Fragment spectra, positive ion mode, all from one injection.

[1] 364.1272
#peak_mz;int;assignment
117.0547;100;C5H9O3+
267.1440;75;C11H23O7+ (H3NO3S lost)
133.0860;18;C6H13O3+
89.0598;15;C4H9O2+
161.0810;7;C7H13O4+
284.1711;4;
207.1228;3;
235.1180;2;
103.0393;2;
ID: Likely formula C11H22O10S ([M+NH4]+, ion C11H26NO10S+). Likely class: Organic sulfuric acids and derivatives. Estimated probability 0.99. Retention 192 s.
Possible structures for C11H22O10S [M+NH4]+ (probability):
- 0.22 COC(=O)COCCOCCOCCOCCOS(=O)(=O)O (in silico)
- 0.78 none of these

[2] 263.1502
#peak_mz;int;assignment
263.1504;100;C13H19N4O2+ precursor
204.1021;70;C12H14NO2+ (CH5N3 lost)
246.1239;44;C13H16N3O2+ (NH3 lost)
203.1179;44;C12H15N2O+ (CH4N2O lost)
162.0551;25;C9H8NO2+
221.1292;3;
87.0444;2;
ID: Likely formula C13H18N4O2 ([M+H]+, ion C13H19N4O2+). Estimated probability 0.75. Retention 178 s.
Possible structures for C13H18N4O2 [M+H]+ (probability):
- 0.42 dopargimine, N=C(N)NCCCC1=NCCc2cc(O)c(O)cc21
- 0.58 none of these

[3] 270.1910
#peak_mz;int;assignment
89.0598;100;C4H9O2+
253.1647;44;C11H25O6+ (NH3 lost)
133.0859;37;C6H13O3+
206.0812;22;
151.0966;11;C6H15O4+
177.1125;11;C8H17O4+ (C3H11NO2 lost)
103.0754;10;C5H11O2+
160.0760;8;
105.0335;8;C7H5O+
147.1016;6;C7H15O3+
87.0441;4;
195.1228;3;
ID: Likely formula C11H24O6 ([M+NH4]+, ion C11H28NO6+). Likely class: Organooxygen compounds. Estimated probability 0.97. Retention 187 s.
Possible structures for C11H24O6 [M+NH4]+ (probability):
- 0.10 CC(CO)OCCOCCOCCOCCO (in silico)
- 0.10 CC(O)COCCOCCOCCOCCO
- 0.07 2,5,8,11,14-Pentaoxahexadecan-16-ol, COCCOCCOCCOCCOCCO
- 0.73 none of these

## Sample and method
Source given for the study: environmental samples
Mass spectrometer: Q Exactive
Preparation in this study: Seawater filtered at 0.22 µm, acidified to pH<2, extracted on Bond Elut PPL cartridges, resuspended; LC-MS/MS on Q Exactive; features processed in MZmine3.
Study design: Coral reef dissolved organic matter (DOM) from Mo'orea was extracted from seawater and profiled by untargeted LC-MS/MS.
Setting: coral reef, Mo'orea
Method: Q Exactive LC-MS/MS, PPL extract
Material: seawater DOM (PPL extract)
Project: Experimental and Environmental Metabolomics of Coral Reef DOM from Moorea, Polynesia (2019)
